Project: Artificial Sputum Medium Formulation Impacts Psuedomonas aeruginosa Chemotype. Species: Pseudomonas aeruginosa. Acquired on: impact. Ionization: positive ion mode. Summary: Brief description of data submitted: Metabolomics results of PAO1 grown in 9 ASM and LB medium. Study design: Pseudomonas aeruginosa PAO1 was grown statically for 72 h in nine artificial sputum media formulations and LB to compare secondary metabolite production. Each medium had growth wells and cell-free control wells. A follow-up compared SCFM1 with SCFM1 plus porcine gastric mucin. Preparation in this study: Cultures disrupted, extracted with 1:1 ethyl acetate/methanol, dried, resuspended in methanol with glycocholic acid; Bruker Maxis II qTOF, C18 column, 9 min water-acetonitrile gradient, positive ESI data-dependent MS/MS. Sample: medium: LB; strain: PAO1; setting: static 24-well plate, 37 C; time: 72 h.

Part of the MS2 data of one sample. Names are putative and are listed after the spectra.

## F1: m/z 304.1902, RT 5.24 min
(286.179, 100) "C18H24NO2+ loss of H2O"
(159.067, 32) "C10H9NO+•"
(304.191, 27) "precursor"
(287.182, 15)
(158.060, 13) "C10H8NO+"
(198.091, 12)
(176.069, 10) "C10H10NO2+"
(184.076, 7)
(199.097, 5)
(146.060, 5) "C9H8NO+"
(174.053, 5)
(268.169, 4) "C18H22NO+ loss of 2 H2O"
(185.080, 4)
## F2: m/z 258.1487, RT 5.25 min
(159.067, 100) "C10H9NO+•"
(98.975, 54)
(186.090, 46) "C12H12NO+ loss of C4H8O"
(198.091, 43) "C13H12NO+ loss of C3H8O"
(162.054, 42) "C9H8NO2+ loss of C7H12"
(175.062, 41) "C10H9NO2+•"
(258.148, 41) "precursor"
(184.075, 29) "C12H10NO+ loss of C4H10O"
(158.059, 16) "C10H8NO+"
(144.044, 15) "C9H6NO+"
(174.056, 13)
(186.051, 13)
(172.076, 11) "C11H10NO+ loss of C5H10O"
(212.105, 10) "C14H14NO+ loss of C2H6O"
## F3: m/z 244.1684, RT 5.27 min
(244.168, 100) "precursor"
(159.067, 45) "C10H9NO+•"
(172.075, 13) "C11H10NO+ (piece *CCc1cc(=O)c2ccccc2[nH]1)"
(160.072, 5)
(173.082, 4)
## F4: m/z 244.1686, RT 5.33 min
(244.169, 100) "precursor"
(159.067, 41) "C10H9NO+•"
(172.075, 10) "C11H10NO+ (piece *CCc1cc(=O)c2ccccc2[nH]1)"
(160.072, 4)
(173.081, 3)
## F5: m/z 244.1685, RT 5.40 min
(244.168, 100) "precursor"
(159.067, 47) "C10H9NO+•"
(172.075, 12) "C11H10NO+ (piece *CCc1cc(=O)c2ccccc2[nH]1)"
(160.072, 5)
(173.081, 3)
## F6: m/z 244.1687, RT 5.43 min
(244.169, 100) "precursor"
(159.067, 64) "C10H9NO+•"
(172.075, 16) "C11H10NO+ (piece *CCc1cc(=O)c2ccccc2[nH]1)"
(160.072, 7)
(173.081, 4)
## F7: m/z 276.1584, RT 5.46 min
(132.044, 100) "C8H6NO+"
(178.050, 83) "C9H8NO3+ loss of C7H14"
(160.039, 62) "C9H6NO2+"
(134.060, 40) "C8H8NO+"
(146.061, 36)
(174.055, 32) "C10H8NO2+"
(162.054, 27) "C9H8NO2+"
(175.062, 23) "C10H9NO2+•"
(176.068, 18)
(258.146, 17) "C16H20NO2+ loss of H2O"
(98.974, 17)
(120.043, 12) "C7H6NO+"
(158.060, 10) "C10H8NO+"
(107.088, 10)
## F8: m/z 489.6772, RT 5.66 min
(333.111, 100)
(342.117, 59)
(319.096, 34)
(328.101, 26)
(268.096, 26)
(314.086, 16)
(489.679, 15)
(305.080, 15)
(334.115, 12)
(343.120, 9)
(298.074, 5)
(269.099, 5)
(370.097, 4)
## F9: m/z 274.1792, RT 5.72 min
(274.179, 100) "precursor"
(159.067, 81) "C10H9NO+•"
(175.062, 66) "C10H9NO2+•"
(186.090, 20) "C12H12NO+ loss of C5H12O"
(172.074, 19) "C11H10NO+"
(162.054, 14) "C9H8NO2+"
(202.085, 7) "C12H12NO2+ loss of C5H12"
(160.071, 6)
(200.106, 6) "C13H14NO+ loss of C4H10O"
(146.059, 5) "C9H8NO+"
(188.071, 5) "C11H10NO2+ loss of C6H14"
(144.043, 4) "C9H6NO+"
(120.043, 4) "C7H6NO+"
(158.062, 4)
## F10: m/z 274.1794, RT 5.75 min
(274.179, 100) "precursor"
(159.067, 69) "C10H9NO+•"
(175.062, 36) "C10H9NO2+•"
(186.090, 19) "C12H12NO+ loss of C5H12O"
(162.054, 19) "C9H8NO2+"
(172.075, 13) "C11H10NO+"
(144.044, 8) "C9H6NO+"
(160.073, 6)
(158.060, 6) "C10H8NO+"
(202.086, 5) "C12H12NO2+ loss of C5H12"
(214.121, 4) "C14H16NO+ loss of C3H8O"
(146.061, 4) "C9H8NO+"
(173.079, 3)
## F11: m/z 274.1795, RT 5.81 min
(274.180, 100) "precursor"
(159.068, 69) "C10H9NO+•"
(186.091, 15) "C12H12NO+ loss of C5H12O"
(162.055, 15) "C9H8NO2+"
(172.075, 13) "C11H10NO+"
(175.062, 10) "C10H9NO2+•"
(160.071, 7)
(144.044, 6)
(158.060, 5) "C10H8NO+"
(173.080, 3)
## F12: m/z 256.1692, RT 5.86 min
(159.067, 100) "C10H9NO+•"
(256.169, 55) "precursor"
(172.075, 40) "C11H10NO+ loss of C6H12"
(184.075, 39) "C12H10NO+ loss of C5H12"
(185.083, 31) "C12H11NO+•"
(186.054, 28)
(186.089, 11)
(175.063, 11)
(160.075, 7) "C10H10NO+ loss of C7H12"
(188.070, 5)
(146.060, 5) "C9H8NO+"
(173.083, 5)
(158.060, 5) "C10H8NO+ loss of C7H14"
## F13: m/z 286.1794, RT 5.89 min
(286.179, 100) "precursor"
(159.067, 24) "C10H9NO+•"
(184.075, 23) "C12H10NO+"
(198.090, 18) "C13H12NO+ loss of C5H12O"
(158.060, 13) "C10H8NO+"
(200.070, 12)
(175.062, 10) "C10H9NO2+•"
(172.074, 9)
(212.106, 8) "C14H14NO+ loss of C4H10O"
(201.077, 8)
(162.055, 7) "C9H8NO2+"
(188.070, 7) "C11H10NO2+ (piece *Cc1c(C)c(O)c2ccccc2[n+]1[O-])"
(174.053, 6) "C10H8NO2+ (piece *c1c(C)c(O)c2ccccc2[n+]1[O-])"
(144.044, 6) "C9H6NO+"
## F14: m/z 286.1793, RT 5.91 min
(286.179, 100) "precursor"
(159.067, 34) "C10H9NO+•"
(184.075, 28) "C12H10NO+"
(158.060, 21) "C10H8NO+"
(198.090, 19) "C13H12NO+ loss of C5H12O"
(175.062, 18) "C10H9NO2+•"
(172.074, 18) "C11H10NO+"
(188.070, 12) "C11H10NO2+ (piece *Cc1c(C)c(O)c2ccccc2[n+]1[O-])"
(144.044, 11) "C9H6NO+"
(162.054, 11) "C9H8NO2+"
(160.074, 10) "C10H10NO+"
(146.060, 8) "C9H8NO+"
(212.106, 8) "C14H14NO+ loss of C4H10O"
(185.080, 7)
## F15: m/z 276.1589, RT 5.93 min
(175.061, 100) "C10H9NO2+•"
(276.159, 47) "precursor"
(202.085, 22) "C12H12NO2+ loss of C4H10O"
(176.064, 10)
(188.070, 10) "C11H10NO2+ loss of C5H12O"
(146.058, 8)
(147.067, 7)
(274.177, 6)
(230.116, 6) "C14H16NO2+ loss of C2H6O"
(216.102, 5) "C13H14NO2+ loss of C3H8O"
(178.051, 5) "C9H8NO3+ loss of C7H14"
## F16: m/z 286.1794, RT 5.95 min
(286.180, 100) "precursor"
(159.068, 38) "C10H9NO+•"
(184.075, 25) "C12H10NO+"
(158.060, 24) "C10H8NO+"
(198.091, 21) "C13H12NO+ loss of C5H12O"
(172.075, 16) "C11H10NO+"
(160.074, 12) "C10H10NO+"
(175.062, 12) "C10H9NO2+•"
(183.068, 9) "C12H9NO+•"
(188.069, 7) "C11H10NO2+ (piece *Cc1c(C)c(O)c2ccccc2[n+]1[O-])"
(162.055, 7) "C9H8NO2+"
(212.106, 7) "C14H14NO+ loss of C4H10O"
(146.059, 6) "C9H8NO+"
(174.056, 6)
## F17: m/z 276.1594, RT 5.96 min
(175.062, 100) "C10H9NO2+•"
(276.158, 46) "precursor"
(202.086, 17) "C12H12NO2+ loss of C4H10O"
(176.065, 13)
(174.055, 9) "C10H8NO2+"
(274.179, 8)
(146.059, 7) "C9H8NO+"
(188.070, 7) "C11H10NO2+ loss of C5H12O"
(189.075, 7)
(178.049, 6) "C9H8NO3+ loss of C7H14"
(147.055, 5)
## F18: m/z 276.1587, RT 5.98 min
(175.062, 100) "C10H9NO2+•"
(276.159, 40) "precursor"
(188.070, 16) "C11H10NO2+ loss of C5H12O"
(176.065, 13)
(274.180, 11)
(202.086, 10) "C12H12NO2+ loss of C4H10O"
(147.066, 7)
(178.050, 6) "C9H8NO3+ loss of C7H14"
(189.074, 6)
(216.101, 6) "C13H14NO2+ loss of C3H8O"
(146.061, 4) "C9H8NO+"
## F19: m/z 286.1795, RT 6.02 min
(286.180, 100) "precursor"
(198.091, 47) "C13H12NO+ loss of C5H12O"
(184.075, 34) "C12H10NO+"
(159.067, 23) "C10H9NO+•"
(158.060, 15) "C10H8NO+"
(185.081, 11)
(172.075, 10) "C11H10NO+"
(212.106, 9) "C14H14NO+ loss of C4H10O"
(162.055, 9) "C9H8NO2+"
(199.096, 8)
(160.074, 8) "C10H10NO+"
(186.055, 8) "C11H8NO2+"
(183.067, 7) "C12H9NO+•"
(144.044, 7) "C9H6NO+"
## F20: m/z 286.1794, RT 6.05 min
(286.179, 100) "precursor"
(198.090, 55) "C13H12NO+ loss of C5H12O"
(184.075, 41) "C12H10NO+"
(159.067, 22) "C10H9NO+•"
(185.081, 15)
(158.060, 12) "C10H8NO+"
(172.075, 12) "C11H10NO+"
(212.106, 9) "C14H14NO+ loss of C4H10O"
(199.095, 8)
(183.067, 8) "C12H9NO+•"
(162.054, 8) "C9H8NO2+"
(186.054, 7) "C11H8NO2+"
(160.074, 7) "C10H10NO+"
(146.059, 7) "C9H8NO+"

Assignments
F1 (304.1902): Ion formula C18H26NO3+; adduct and structure open. Estimated probability 0.97.
F2 (258.1487): Ion C16H20NO2+, likely [M+H]+ of C16H19NO2; structure open.
F3 (244.1684): Best structure, with high confidence: HHQ, CCCCCCCc1cc(=O)c2ccccc2[nH]1 (C16H21NO, [M+H]+).
Candidates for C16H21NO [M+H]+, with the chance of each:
- HHQ, CCCCCCCc1cc(=O)c2ccccc2[nH]1 (1.00)
- something else (0.00)
F4 (244.1686): Best structure, with high confidence: HHQ, CCCCCCCc1cc(=O)c2ccccc2[nH]1 (C16H21NO, [M+H]+). Likely class: Quinolines and derivatives. Estimated probability 1.00.
Candidates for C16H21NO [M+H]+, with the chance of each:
- HHQ, CCCCCCCc1cc(=O)c2ccccc2[nH]1 (1.00)
- something else (0.00)
F5 (244.1685): Best structure, with high confidence: HHQ, CCCCCCCc1cc(=O)c2ccccc2[nH]1 (C16H21NO, [M+H]+). Estimated probability 1.00.
Candidates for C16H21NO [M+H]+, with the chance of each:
- HHQ, CCCCCCCc1cc(=O)c2ccccc2[nH]1 (1.00)
- something else (0.00)
F6 (244.1687): Best structure, with high confidence: HHQ, CCCCCCCc1cc(=O)c2ccccc2[nH]1 (C16H21NO, [M+H]+). Likely class: Quinolines and derivatives. Estimated probability 1.00.
Candidates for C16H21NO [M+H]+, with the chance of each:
- HHQ, CCCCCCCc1cc(=O)c2ccccc2[nH]1 (1.00)
- something else (0.00)
F7 (276.1584): Ion C16H22NO3+, likely [M+H]+ of C16H21NO3; structure open.
Candidates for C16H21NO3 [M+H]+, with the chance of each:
- 3-Heptyl-3-hydroxy-2,4(1H,3H)-quinoline-dione, CCCCCCCC1(O)C(=O)c2ccccc2N=C1O (0.33)
- 4-heptyl-2,3-dihydroxyisoquinolin-1-one, CCCCCCCc1c(O)n(O)c(=O)c2ccccc12 (0.09)
- 2-heptyl-1,3-dihydroxyquinolin-4-one, CCCCCCCc1c(O)c(=O)c2ccccc2n1O (0.05)
- something else (0.53)
F8 (489.6772): Unassigned.
F9 (274.1792): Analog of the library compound (CCCCCC=CCc1c(C)c(O)c2ccccc2[n+]1[O-]); mass difference -12.0000, -C. Likely C17H23NO2, observed as [M+H]+. The scaffold is a hypothesis.
F10 (274.1794): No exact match. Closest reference: a known compound, CCCCCC=CCc1c(C)c(O)c2ccccc2[n+]1[O-] ([M+H]+ 286.1802), shifted by -12.0000 (-C). So [M+H]+ of C17H23NO2. The formula is firmer than the structure.
F11 (274.1795): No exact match. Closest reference: 2-Nonylquinolin-4(1h)-One, CCCCCCCCCc1cc(=O)c2ccccc2[nH]1 ([M+H]+ 272.2009), shifted by +1.9793 (+O -CH2). Ion C17H24NO2+, neutral C17H23NO2. The formula is firmer than the structure.
F12 (256.1692): The ion is best explained as C17H22NO+.
F13 (286.1794): Level 2: C18H23NO2 | [M+H]+ | CCCCCC=CCc1c(C)c(O)c2ccccc2[n+]1[O-]
F14 (286.1793): [M+H]+ of C18H23NO2; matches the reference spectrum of C(CC=CCc1c(C)c(O)c2ccccc2[n+]1[O-])CCC.
F15 (276.1589): Ion C16H22NO3+, likely [M+H]+ of C16H21NO3; structure open. Estimated probability 0.95.
Candidates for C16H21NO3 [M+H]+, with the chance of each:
- CCCCCCCc1c(O)c(O)c2ccccc2[n+]1[O-] (in silico) (0.10)
- 3-hydroxy-2-(7-hydroxyheptyl)-1H-quinolin-4-one, OCCCCCCCc1nc2ccccc2c(O)c1O (in silico) (0.03)
- something else (0.87)
F16 (286.1794): Level 2: C18H23NO2 | [M+H]+ | CCCCCC=CCc1c(C)c(O)c2ccccc2[n+]1[O-]
F17 (276.1594): Ion C16H22NO3+, likely [M+H]+ of C16H21NO3; structure open.
Candidates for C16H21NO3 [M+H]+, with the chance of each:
- CCCCCCCc1c(O)c(O)c2ccccc2[n+]1[O-] (in silico) (0.10)
- 3-hydroxy-2-(7-hydroxyheptyl)-1H-quinolin-4-one, OCCCCCCCc1nc2ccccc2c(O)c1O (in silico) (0.03)
- something else (0.87)
F18 (276.1587): Ion C16H22NO3+, likely [M+H]+ of C16H21NO3; structure open.
Candidates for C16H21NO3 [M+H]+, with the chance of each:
- CCCCCCCc1c(O)c(O)c2ccccc2[n+]1[O-] (in silico) (0.10)
- 3-hydroxy-2-(7-hydroxyheptyl)-1H-quinolin-4-one, OCCCCCCCc1nc2ccccc2c(O)c1O (in silico) (0.03)
- something else (0.87)
F19 (286.1795): Level 2: C18H23NO2 | [M+H]+ | CCCCCC=CCc1c(C)c(O)c2ccccc2[n+]1[O-]
F20 (286.1794): [M+H]+ of C18H23NO2; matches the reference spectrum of CCCCCC=CCc1c(C)c(O)c2ccccc2[n+]1[O-].
